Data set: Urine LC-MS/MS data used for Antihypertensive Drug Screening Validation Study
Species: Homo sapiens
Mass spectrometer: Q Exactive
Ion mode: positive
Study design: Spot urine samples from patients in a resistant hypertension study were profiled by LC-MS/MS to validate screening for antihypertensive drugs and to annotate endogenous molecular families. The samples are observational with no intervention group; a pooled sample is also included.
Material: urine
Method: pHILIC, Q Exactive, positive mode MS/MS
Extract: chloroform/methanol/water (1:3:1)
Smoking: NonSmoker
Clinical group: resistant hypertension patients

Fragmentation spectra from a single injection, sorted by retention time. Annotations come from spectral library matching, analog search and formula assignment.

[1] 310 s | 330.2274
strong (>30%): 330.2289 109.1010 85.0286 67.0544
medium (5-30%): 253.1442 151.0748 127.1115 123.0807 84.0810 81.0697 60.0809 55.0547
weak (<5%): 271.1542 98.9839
acylcarnitine; CAR 10:1;O; C17H31NO5; [M+H]+.
Peaks: 55.0547 C4H7+; 60.0809 C3H10N+; 67.0544 C5H7+; 81.0697 C6H9+; 84.0810 C5H10N+; 85.0286 C4H5O2+; 109.1010 C8H13+; 123.0807 C8H11O+; 127.1115 C8H15O+; 151.0748 C9H11O2+; 253.1442 C14H21O4+; 271.1542 C14H23O5+; 330.2289 precursor

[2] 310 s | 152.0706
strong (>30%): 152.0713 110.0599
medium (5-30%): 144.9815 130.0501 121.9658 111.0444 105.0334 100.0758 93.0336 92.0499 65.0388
Level 3: C8H9NO2 | [M+H]+ | Acetaminophen or isomer | CC(=O)Nc1ccc(O)cc1 The spectrum does not separate it from 2-Acetamidophenol (CC(=O)Nc1ccccc1O). (Benzenoids > Phenols).
Peaks: 65.0388 C5H5+; 92.0499 C6H6N+; 93.0336 C6H5O+; 110.0599 C6H8NO+; 111.0444 C6H7O2+; 152.0713 precursor

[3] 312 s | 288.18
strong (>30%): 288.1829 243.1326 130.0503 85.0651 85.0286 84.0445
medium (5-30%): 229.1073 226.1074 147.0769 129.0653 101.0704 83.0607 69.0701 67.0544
acylcarnitine; CAR 7:1;O; C14H25NO5; [M+H]+.
Peaks: 67.0544 C5H7+; 69.0701 C5H9+; 84.0445 C4H6NO+; 85.0286 C4H5O2+; 85.0651 C5H9O+; 130.0503 C5H8NO3+; 226.1074 C11H16NO4+; 229.1073 C11H17O5+; 288.1829 precursor

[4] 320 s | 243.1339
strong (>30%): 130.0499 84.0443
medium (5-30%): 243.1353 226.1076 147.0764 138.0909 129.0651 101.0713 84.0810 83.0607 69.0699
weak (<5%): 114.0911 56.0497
Level 2: C11H18N2O4 | [M+H]+ | OC(=O)C(CCC(N)=O)NC(=O)C=CCCC.
Peaks: 69.0699 C5H9+; 83.0607 C4H7N2+; 84.0443 C4H6NO+; 101.0713 C4H9N2O+; 114.0911 C6H12NO+; 129.0651 C5H9N2O2+; 130.0499 C5H8NO3+; 147.0764 C5H11N2O3+; 226.1076 C11H16NO4+; 243.1353 precursor

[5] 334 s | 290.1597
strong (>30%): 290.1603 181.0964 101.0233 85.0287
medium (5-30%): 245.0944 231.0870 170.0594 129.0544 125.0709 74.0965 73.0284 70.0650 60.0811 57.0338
Level 3: CAR 6:1;O2 | C13H23NO6 | [M+H]+.
Peaks: 57.0338 C3H5O+; 60.0811 C3H10N+; 70.0650 C4H8N+; 73.0284 C3H5O2+; 74.0965 C4H12N+; 85.0287 C4H5O2+; 101.0233 C4H5O3+; 129.0544 C6H9O3+; 231.0870 C10H15O6+; 290.1603 precursor

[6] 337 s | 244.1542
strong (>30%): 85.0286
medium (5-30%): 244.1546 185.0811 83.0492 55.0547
CAR 5:1, C12H22NO4, [M]+ (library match). (acylcarnitine).
Peaks: 55.0547 C4H7+; 83.0492 C5H7O+; 85.0286 C4H5O2+; 185.0811 C9H13O4+; 244.1546 precursor

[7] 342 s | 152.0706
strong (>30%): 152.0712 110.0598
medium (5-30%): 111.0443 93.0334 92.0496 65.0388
Putatively 2-Acetamidophenol (C8H9NO2, [M+H]+): CC(=O)Nc1ccccc1O The spectrum does not separate it from Acetaminophen (CC(=O)Nc1ccc(O)cc1). Belongs to Benzenoids > Benzene and substituted derivatives.
Peaks: 65.0388 C5H5+; 92.0496 C6H6N+; 93.0334 C6H5O+; 110.0598 C6H8NO+; 111.0443 C6H7O2+; 152.0712 precursor

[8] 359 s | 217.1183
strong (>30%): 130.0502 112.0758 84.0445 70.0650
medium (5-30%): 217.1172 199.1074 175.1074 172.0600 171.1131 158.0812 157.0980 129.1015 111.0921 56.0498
C9H16N2O4, [M+H]+: 2,5-Bis(acetylamino)pentanoic acid or an isomer (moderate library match). CC(=O)NCCCC(NC(C)=O)C(=O)O. (Organic acids and derivatives > Carboxylic acids and derivatives).
Peaks: 56.0498 C3H6N+; 70.0650 C4H8N+; 112.0758 C6H10NO+; 129.1015 C6H13N2O+; 130.0502 C5H8NO3+; 157.0980 C7H13N2O2+; 158.0812 C7H12NO3+; 171.1131 C8H15N2O2+; 175.1074 C7H15N2O3+; 199.1074 C9H15N2O3+; 217.1172 precursor

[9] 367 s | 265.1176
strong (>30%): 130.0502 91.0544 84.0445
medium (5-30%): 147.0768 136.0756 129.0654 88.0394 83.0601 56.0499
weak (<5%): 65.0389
Phenylacetylglutamine, C13H16N2O4, [M+H]+, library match (level 2). SMILES NC(=O)CCC(NC(=O)Cc1ccccc1)C(=O)O. (Organic acids and derivatives / Carboxylic acids and derivatives).
Peaks: 56.0499 C3H6N+; 65.0389 C5H5+; 83.0601 C4H7N2+; 84.0445 C4H6NO+; 91.0544 C7H7+ benzyl/tropylium; 129.0654 C5H9N2O2+; 130.0502 C5H8NO3+; 136.0756 C8H10NO+; 147.0768 C5H11N2O3+

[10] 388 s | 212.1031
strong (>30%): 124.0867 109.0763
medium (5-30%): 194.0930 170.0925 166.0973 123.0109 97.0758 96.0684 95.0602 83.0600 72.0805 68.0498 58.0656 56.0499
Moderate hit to N-Acetyl-3-methylhistidine, CC(=O)NC(Cc1cncn1C)C(=O)O; C9H13N3O3 as [M+H]+. The formula is firmer than the structure. Belongs to Carboxylic acids and derivatives.
Peaks: 83.0600 C4H7N2+; 95.0602 C5H7N2+; 97.0758 C5H9N2+; 109.0763 C6H9N2+; 124.0867 C6H10N3+; 166.0973 C8H12N3O+; 170.0925 C7H12N3O2+; 194.0930 C9H12N3O2+

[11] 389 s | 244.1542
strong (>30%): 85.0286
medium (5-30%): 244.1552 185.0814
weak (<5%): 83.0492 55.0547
CAR 5:1, C12H22NO4, [M]+ (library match). The chain is known only by its carbons and double bonds. Belongs to acylcarnitine.
Peaks: 55.0547 C4H7+; 83.0492 C5H7O+; 85.0286 C4H5O2+; 185.0814 C9H13O4+; 244.1552 precursor

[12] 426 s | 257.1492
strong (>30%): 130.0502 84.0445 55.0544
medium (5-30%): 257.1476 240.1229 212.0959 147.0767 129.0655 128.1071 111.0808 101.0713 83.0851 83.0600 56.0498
Level 2: C12H20N2O4 | [M+H]+ | CCCCC=CC(=O)NC(CCC(N)=O)C(=O)O.
Peaks: 55.0544 C4H7+; 83.0600 C4H7N2+; 83.0851 C6H11+; 84.0445 C4H6NO+; 101.0713 C4H9N2O+; 111.0808 C7H11O+; 128.1071 C7H14NO+; 129.0655 C5H9N2O2+; 130.0502 C5H8NO3+; 147.0767 C5H11N2O3+; 240.1229 C12H18NO4+; 257.1476 precursor

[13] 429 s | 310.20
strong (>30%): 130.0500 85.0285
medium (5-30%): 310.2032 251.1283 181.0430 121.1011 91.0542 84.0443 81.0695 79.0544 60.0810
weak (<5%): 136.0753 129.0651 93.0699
Lipid: CAR 10:3 (C17H27NO4, [M+H]+).
Peaks: 60.0810 C3H10N+; 79.0544 C6H7+; 81.0695 C6H9+; 84.0443 C4H6NO+; 85.0285 C4H5O2+; 91.0542 C7H7+; 93.0699 C7H9+; 121.1011 C9H13+; 130.0500 C5H8NO3+; 136.0753 C8H10NO+; 251.1283 C14H19O4+; 310.2032 precursor

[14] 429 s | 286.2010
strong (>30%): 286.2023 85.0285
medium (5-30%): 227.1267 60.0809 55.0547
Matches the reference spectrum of CAR 8:1: C15H27NO4, ion [M+H]+. Belongs to acylcarnitine.
Peaks: 55.0547 C4H7+; 60.0809 C3H10N+; 85.0285 C4H5O2+; 286.2023 precursor

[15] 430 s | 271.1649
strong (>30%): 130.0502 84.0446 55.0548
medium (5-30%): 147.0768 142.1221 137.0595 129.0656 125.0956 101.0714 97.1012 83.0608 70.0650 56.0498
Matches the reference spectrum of FA 8:1 amide of glutamine: C13H22N2O4, ion [M+H]+. Class: N-acyl amide.
Peaks: 55.0548 C4H7+; 56.0498 C3H6N+; 83.0608 C4H7N2+; 84.0446 C4H6NO+; 97.1012 C7H13+; 101.0714 C4H9N2O+; 125.0956 C8H13O+; 129.0656 C5H9N2O2+; 130.0502 C5H8NO3+; 142.1221 C8H16NO+; 147.0768 C5H11N2O3+

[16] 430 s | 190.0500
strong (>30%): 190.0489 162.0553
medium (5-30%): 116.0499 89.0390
[M+H]+, C10H7NO3, [nH]1c(C(=O)O)cc(=O)c2ccccc12, Kynurenic acid [level 2]. Class: Organoheterocyclic compounds > Quinolines and derivatives.
Peaks: 89.0390 C7H5+; 116.0499 C8H6N+; 162.0553 C9H8NO2+; 190.0489 precursor

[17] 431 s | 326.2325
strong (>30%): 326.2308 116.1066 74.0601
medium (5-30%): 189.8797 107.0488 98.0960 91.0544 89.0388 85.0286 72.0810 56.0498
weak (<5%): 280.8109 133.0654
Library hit: Bisoprolol; C18H31NO4; [M+H]+; CC(C)NCC(O)COc1ccc(COCCOC(C)C)cc1. Class: Benzene and substituted derivatives.
Peaks: 56.0498 C3H6N+; 72.0810 C4H10N+; 74.0601 C3H8NO+; 89.0388 C7H5+; 91.0544 C7H7+ benzyl/tropylium; 98.0960 C6H12N+; 107.0488 C7H7O+ hydroxybenzyl; 116.1066 C6H14NO+; 133.0654 C9H9O+; 326.2308 precursor

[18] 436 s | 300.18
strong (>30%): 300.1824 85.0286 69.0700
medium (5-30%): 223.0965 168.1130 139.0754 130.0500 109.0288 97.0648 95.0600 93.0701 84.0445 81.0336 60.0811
acylcarnitine; CAR 8:2;O; C15H25NO5; [M+H]+.
Peaks: 60.0811 C3H10N+; 69.0700 C5H9+; 81.0336 C5H5O+; 84.0445 C4H6NO+; 85.0286 C4H5O2+; 93.0701 C7H9+; 97.0648 C6H9O+; 109.0288 C6H5O2+; 130.0500 C5H8NO3+; 139.0754 C8H11O2+; 223.0965 C12H15O4+; 300.1824 precursor

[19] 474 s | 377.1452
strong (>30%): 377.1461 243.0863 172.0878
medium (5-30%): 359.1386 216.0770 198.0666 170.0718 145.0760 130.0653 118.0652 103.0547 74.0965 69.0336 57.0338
Neutral formula C17H20N4O6 ([M+H]+); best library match Riboflavin, SMILES Cc1cc2nc3c(=O)[nH]c(=O)nc-3n(CC(O)C(O)C(O)CO)c2cc1C. Class: Organoheterocyclic compounds > Pteridines and derivatives.
Peaks: 57.0338 C3H5O+; 69.0336 C4H5O+; 103.0547 C8H7+; 118.0652 C8H8N+; 130.0653 C9H8N+; 145.0760 C9H9N2+; 170.0718 C10H8N3+; 172.0878 C10H10N3+; 198.0666 C11H8N3O+; 216.0770 C11H10N3O2+; 243.0863 C11H15O6+; 377.1461 precursor

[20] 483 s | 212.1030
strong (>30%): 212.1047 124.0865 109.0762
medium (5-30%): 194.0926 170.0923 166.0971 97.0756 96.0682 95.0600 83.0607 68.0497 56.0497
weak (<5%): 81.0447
Level 3: C9H13N3O3 | [M+H]+ | N-Acetyl-3-methylhistidine or isomer | CC(=O)NC(Cc1cncn1C)C(=O)O. Compound class: Organic acids and derivatives / Carboxylic acids and derivatives.
Peaks: 83.0607 C4H7N2+; 95.0600 C5H7N2+; 97.0756 C5H9N2+; 109.0762 C6H9N2+; 124.0865 C6H10N3+; 166.0971 C8H12N3O+; 170.0923 C7H12N3O2+; 194.0926 C9H12N3O2+; 212.1047 precursor

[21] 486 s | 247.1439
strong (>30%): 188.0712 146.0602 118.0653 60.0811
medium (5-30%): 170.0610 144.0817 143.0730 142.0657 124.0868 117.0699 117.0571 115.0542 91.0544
[M]+ of Hypaphorine (C14H19N2O2); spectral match. c12ccccc1[nH]cc2CC(C(=O)O)[N+](C)(C)C. Class: Organic acids and derivatives > Carboxylic acids and derivatives.
Peaks: 60.0811 C3H10N+ protonated trimethylamine; 91.0544 C7H7+; 115.0542 C9H7+; 117.0699 C9H9+; 118.0653 C8H8N+; 142.0657 C10H8N+; 143.0730 C10H9N+•; 144.0817 C10H10N+; 146.0602 C9H8NO+; 170.0610 C11H8NO+; 188.0712 C11H10NO2+

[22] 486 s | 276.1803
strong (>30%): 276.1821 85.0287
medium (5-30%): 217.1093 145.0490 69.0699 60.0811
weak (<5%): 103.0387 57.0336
[M+H]+ of CAR 6:0;O, C13H25NO5 (rule-based lipid annotation).
Peaks: 57.0336 C3H5O+; 60.0811 C3H10N+; 69.0699 C5H9+; 85.0287 C4H5O2+; 103.0387 C4H7O3+; 145.0490 C6H9O4+; 276.1821 precursor

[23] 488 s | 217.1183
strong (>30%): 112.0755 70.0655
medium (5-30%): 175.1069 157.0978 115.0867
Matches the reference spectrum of 2,5-Bis(acetylamino)pentanoic acid. Formula C9H16N2O4, ion [M+H]+, structure CC(=O)NCCCC(NC(C)=O)C(=O)O. Compound class: Organic acids and derivatives > Carboxylic acids and derivatives.
Peaks: 70.0655 C4H8N+; 112.0755 C6H10NO+; 115.0867 C5H11N2O+; 157.0978 C7H13N2O2+; 175.1069 C7H15N2O3+

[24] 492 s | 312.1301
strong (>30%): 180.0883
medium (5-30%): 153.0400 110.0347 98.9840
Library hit: N2,N2-Dimethylguanosine; C12H17N5O5; [M+H]+; CN(C)c1nc(=O)c2ncn(C3OC(CO)C(O)C3O)c2[nH]1. Compound class: Nucleosides, nucleotides, and analogues > Purine nucleosides.
Peaks: 110.0347 C4H4N3O+; 153.0400 C5H5N4O2+; 180.0883 C7H10N5O+

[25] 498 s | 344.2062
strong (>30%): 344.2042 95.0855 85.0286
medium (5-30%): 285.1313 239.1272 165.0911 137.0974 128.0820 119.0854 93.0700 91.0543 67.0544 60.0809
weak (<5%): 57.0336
Lipid: CAR 10:2;O2 (C17H29NO6, [M+H]+).
Peaks: 57.0336 C3H5O+; 60.0809 C3H10N+; 67.0544 C5H7+; 85.0286 C4H5O2+; 91.0543 C7H7+; 93.0700 C7H9+; 95.0855 C7H11+; 119.0854 C9H11+; 165.0911 C10H13O2+; 239.1272 C13H19O4+; 344.2042 precursor

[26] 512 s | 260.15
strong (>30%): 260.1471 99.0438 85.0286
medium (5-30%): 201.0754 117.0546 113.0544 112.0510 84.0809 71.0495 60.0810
[M+H]+ of CAR 5:1;O, C12H21NO5 (rule-based lipid annotation). Only the carbons, unsaturation and extra oxygens of the chain are known.
Peaks: 60.0810 C3H10N+; 71.0495 C4H7O+; 84.0809 C5H10N+; 85.0286 C4H5O2+; 99.0438 C5H7O2+; 117.0546 C5H9O3+; 201.0754 C9H13O5+; 260.1471 precursor

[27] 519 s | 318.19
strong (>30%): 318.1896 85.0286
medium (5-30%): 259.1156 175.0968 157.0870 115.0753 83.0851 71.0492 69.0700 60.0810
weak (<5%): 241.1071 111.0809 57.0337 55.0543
CAR 8:1;O2, C15H27NO6, [M+H]+; acylcarnitine by its class-specific fragments.
Peaks: 55.0543 C4H7+; 57.0337 C3H5O+; 60.0810 C3H10N+; 69.0700 C5H9+; 71.0492 C4H7O+; 83.0851 C6H11+; 85.0286 C4H5O2+; 111.0809 C7H11O+; 115.0753 C6H11O2+; 157.0870 C8H13O3+; 175.0968 C8H15O4+; 241.1071 C12H17O5+; 318.1896 precursor

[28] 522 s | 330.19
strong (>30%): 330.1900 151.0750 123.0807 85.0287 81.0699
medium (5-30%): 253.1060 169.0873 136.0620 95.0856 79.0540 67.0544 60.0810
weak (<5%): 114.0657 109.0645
Lipid: CAR 9:2;O2 (C16H27NO6, [M+H]+). Only the carbons, unsaturation and extra oxygens of the chain are known.
Peaks: 60.0810 C3H10N+; 67.0544 C5H7+; 79.0540 C6H7+; 81.0699 C6H9+; 85.0287 C4H5O2+; 95.0856 C7H11+; 109.0645 C7H9O+; 123.0807 C8H11O+; 151.0750 C9H11O2+; 330.1900 precursor

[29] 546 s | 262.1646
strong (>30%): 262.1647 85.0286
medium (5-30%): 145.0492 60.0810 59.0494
[M+H]+ of CAR 5:0;O, C12H23NO5 (rule-based lipid annotation).
Peaks: 59.0494 C3H7O+; 60.0810 C3H10N+; 85.0286 C4H5O2+; 145.0492 C6H9O4+; 262.1647 precursor

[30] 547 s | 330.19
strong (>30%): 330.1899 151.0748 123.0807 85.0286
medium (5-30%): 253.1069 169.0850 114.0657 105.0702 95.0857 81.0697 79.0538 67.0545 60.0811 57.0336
Level 3: CAR 9:2;O2 | C16H27NO6 | [M+H]+.
Peaks: 57.0336 C3H5O+; 60.0811 C3H10N+; 67.0545 C5H7+; 79.0538 C6H7+; 81.0697 C6H9+; 85.0286 C4H5O2+; 95.0857 C7H11+; 105.0702 C8H9+; 123.0807 C8H11O+; 151.0748 C9H11O2+; 253.1069 C13H17O5+; 330.1899 precursor

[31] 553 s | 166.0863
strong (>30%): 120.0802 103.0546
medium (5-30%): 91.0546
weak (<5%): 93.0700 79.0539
Level 2: Phenylalanine | C9H11NO2 | [M+H]+ | NC(Cc1ccccc1)C(=O)O. Class: Organic acids and derivatives / Carboxylic acids and derivatives.
Peaks: 79.0539 C6H7+; 91.0546 C7H7+ benzyl/tropylium; 93.0700 C7H9+; 103.0546 C8H7+; 120.0802 C8H10N+ phenylalanine immonium

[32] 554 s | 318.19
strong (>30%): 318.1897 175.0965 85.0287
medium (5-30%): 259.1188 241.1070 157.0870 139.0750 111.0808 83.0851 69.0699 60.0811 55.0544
C15H27NO6, seen as [M+H]+. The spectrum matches Suberoyl-L-carnitine, C[N+](C)(C)C(CCC(=O)[O-])OC(=O)CCCCCCC(=O)O (MSI level 2).
Peaks: 60.0811 C3H10N+ protonated trimethylamine; 69.0699 C5H9+; 83.0851 C6H11+; 85.0287 C4H5O2+; 111.0808 C7H11O+; 139.0750 C8H11O2+; 157.0870 C8H13O3+; 175.0965 C8H15O4+; 241.1070 C12H17O5+; 259.1188 C12H19O6+; 318.1897 precursor

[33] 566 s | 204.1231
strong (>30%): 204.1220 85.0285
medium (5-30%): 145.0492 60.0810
Level 2: Acetylcarnitine | C9H17NO4 | [M+H]+ | C(CC(=O)[O-])(C[N+](C)(C)C)OC(C)=O. Belongs to Lipids and lipid-like molecules > Fatty Acyls.
Peaks: 60.0810 C3H10N+ protonated trimethylamine; 85.0285 C4H5O2+ acylcarnitine marker; 145.0492 C6H9O4+; 204.1220 precursor
